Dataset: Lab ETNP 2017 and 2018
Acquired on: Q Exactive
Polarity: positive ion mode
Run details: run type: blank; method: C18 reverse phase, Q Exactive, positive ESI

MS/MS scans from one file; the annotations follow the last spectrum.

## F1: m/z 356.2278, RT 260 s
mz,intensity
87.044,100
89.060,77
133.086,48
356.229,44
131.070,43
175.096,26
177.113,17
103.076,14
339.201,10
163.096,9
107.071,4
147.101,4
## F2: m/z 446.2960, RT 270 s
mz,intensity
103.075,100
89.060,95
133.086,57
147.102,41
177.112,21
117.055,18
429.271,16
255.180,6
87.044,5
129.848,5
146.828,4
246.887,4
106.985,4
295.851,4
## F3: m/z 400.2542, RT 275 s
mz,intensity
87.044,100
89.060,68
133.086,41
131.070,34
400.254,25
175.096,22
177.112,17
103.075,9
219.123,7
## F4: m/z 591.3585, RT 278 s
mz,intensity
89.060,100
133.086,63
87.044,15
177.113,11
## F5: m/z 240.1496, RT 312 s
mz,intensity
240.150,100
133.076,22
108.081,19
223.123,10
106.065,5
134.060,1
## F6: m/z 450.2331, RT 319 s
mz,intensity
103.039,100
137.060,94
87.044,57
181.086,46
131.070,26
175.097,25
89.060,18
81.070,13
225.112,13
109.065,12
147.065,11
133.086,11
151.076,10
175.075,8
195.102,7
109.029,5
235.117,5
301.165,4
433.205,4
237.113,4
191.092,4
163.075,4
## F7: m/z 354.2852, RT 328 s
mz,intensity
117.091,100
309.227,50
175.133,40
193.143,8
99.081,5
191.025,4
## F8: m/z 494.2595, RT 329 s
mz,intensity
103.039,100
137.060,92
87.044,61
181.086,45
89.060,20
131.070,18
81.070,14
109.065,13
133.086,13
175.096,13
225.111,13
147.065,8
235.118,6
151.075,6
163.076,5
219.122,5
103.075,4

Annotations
F1 (356.2278): C15H34NO8+; most likely C15H30O8 as [M+NH4]+. No structure assigned.
Candidates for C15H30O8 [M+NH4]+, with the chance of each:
- COCCOCCOCCOCCOCCOCCC(=O)OC: 40%
- COCCOCCOCCOCCOCCOCCOCC=O: 4%
- other: 56%
Fragment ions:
- m/z 356.229 precursor
- m/z 339.201 C15H31O8+ (loss of NH3)
- m/z 177.113 C8H17O4+
- m/z 175.096 C8H15O4+
- m/z 163.096 C7H15O4+
- m/z 147.101 C7H15O3+
- m/z 133.086 C6H13O3+
- m/z 131.070 C6H11O3+
- m/z 107.071 C4H11O3+
- m/z 103.076 C5H11O2+
- m/z 89.060 C4H9O2+
- m/z 87.044 C4H7O2+
F2 (446.2960): C19H44NO10+; most likely C19H40O10 as [M+NH4]+. No structure assigned. Class: Organooxygen compounds.
Candidates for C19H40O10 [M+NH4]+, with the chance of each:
- nonaethylene glycol monomethyl ether, COCCOCCOCCOCCOCCOCCOCCOCCOCCO: 50%
- other: 50%
Fragment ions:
- m/z 429.271 C19H41O10+ (loss of NH3)
- m/z 177.112 C8H17O4+
- m/z 147.102 C7H15O3+
- m/z 133.086 C6H13O3+
- m/z 117.055 C5H9O3+
- m/z 103.075 C5H11O2+
- m/z 89.060 C4H9O2+
- m/z 87.044 C4H7O2+
F3 (400.2542): C17H38NO9+; most likely C17H34O9 as [M+NH4]+. No structure assigned.
Candidates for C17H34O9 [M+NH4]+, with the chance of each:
- COCCOCCOCCOCCOCCOCCOCCC(=O)OC: 30%
- other: 70%
Fragment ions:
- m/z 400.254 precursor
- m/z 219.123 C10H19O5+
- m/z 177.112 C8H17O4+
- m/z 175.096 C8H15O4+
- m/z 133.086 C6H13O3+
- m/z 131.070 C6H11O3+
- m/z 103.075 C5H11O2+
- m/z 89.060 C4H9O2+
- m/z 87.044 C4H7O2+
F4 (591.3585): C26H54O14, seen as [M+H]+; assigned to HO-PEG13-OH, OCCOCCOCCOCCOCCOCCOCCOCCOCCOCCOCCOCCOCCO. Class: Organooxygen compounds.
Candidates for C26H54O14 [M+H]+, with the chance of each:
- HO-PEG13-OH, OCCOCCOCCOCCOCCOCCOCCOCCOCCOCCOCCOCCOCCO: 96%
- other: 4%
Fragment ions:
- m/z 177.113 C8H17O4+ (piece *CCOCCOCCOCCO)
- m/z 133.086 C6H13O3+ (piece *CCOCCOCCO)
- m/z 89.060 C4H9O2+ (piece *CCOCCO)
- m/z 87.044 C4H7O2+
F5 (240.1496): [M+H]+ of Ditolylguanidine (C15H17N3); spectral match. Cc1ccccc1NC(=N)Nc1ccccc1C. (Benzenoids / Benzene and substituted derivatives).
Fragment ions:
- m/z 240.150 precursor
- m/z 223.123 C15H15N2+ (loss of NH3)
- m/z 133.076 C8H9N2+ (piece *C(=N)Nc1ccccc1C)
- m/z 108.081 C7H10N+ (piece *Nc1ccccc1C)
- m/z 106.065 C7H8N+ (piece *Nc1ccccc1C)
F6 (450.2331): Best ion formula, uncertain: C20H36NO10+. Another ion of the same compound would help confirm this.
Fragment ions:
- m/z 301.165 C15H25O6+
- m/z 237.113 C13H17O4+
- m/z 235.117 C10H19O6+
- m/z 225.112 C12H17O4+
- m/z 195.102 C11H15O3+
- m/z 191.092 C8H15O5+
- m/z 181.086 C10H13O3+
- m/z 175.097 C8H15O4+
- m/z 175.075 C11H11O2+
- m/z 163.075 C10H11O2+
- m/z 151.076 C9H11O2+
- m/z 147.065 C6H11O4+
- m/z 137.060 C8H9O2+
- m/z 133.086 C6H13O3+
- m/z 131.070 C6H11O3+
- m/z 109.065 C7H9O+
- m/z 109.029 C6H5O2+
- m/z 103.039 C4H7O3+
- m/z 89.060 C4H9O2+
- m/z 87.044 C4H7O2+
- m/z 81.070 C6H9+
F7 (354.2852): C17H40NO6+; most likely C17H36O6 as [M+NH4]+. No structure assigned. Class: Organooxygen compounds.
Candidates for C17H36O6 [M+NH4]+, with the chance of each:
- CCOCC(C)OCC(C)OCC(C)OCC(C)OCC(C)O: 43%
- CCOC(C)COC(C)COC(C)COC(C)COC(C)CO: 11%
- CCOCCCOCCCOCCCOCCCOCCCO (in silico): 3%
- other: 43%
Fragment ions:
- m/z 309.227 C15H33O6+ (loss of C2H7N)
- m/z 193.143 C9H21O4+
- m/z 175.133 C9H19O3+
- m/z 117.091 C6H13O2+
- m/z 99.081 C6H11O+
F8 (494.2595): C22H40NO11+; most likely C22H36O11 as [M+NH4]+. No structure assigned.
Candidates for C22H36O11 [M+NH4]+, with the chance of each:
- O=C(O)COCCOCCOCCOCCOCCOCCOCCOc1ccc(O)cc1 (in silico): 12%
- other: 88%
Fragment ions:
- m/z 235.118 C10H19O6+
- m/z 225.111 C12H17O4+
- m/z 219.122 C10H19O5+
- m/z 181.086 C10H13O3+
- m/z 175.096 C8H15O4+
- m/z 163.076 C10H11O2+
- m/z 151.075 C9H11O2+
- m/z 147.065 C6H11O4+
- m/z 137.060 C8H9O2+
- m/z 133.086 C6H13O3+
- m/z 131.070 C6H11O3+
- m/z 109.065 C7H9O+
- m/z 103.075 C5H11O2+
- m/z 103.039 C4H7O3+
- m/z 89.060 C4H9O2+
- m/z 87.044 C4H7O2+
- m/z 81.070 C6H9+
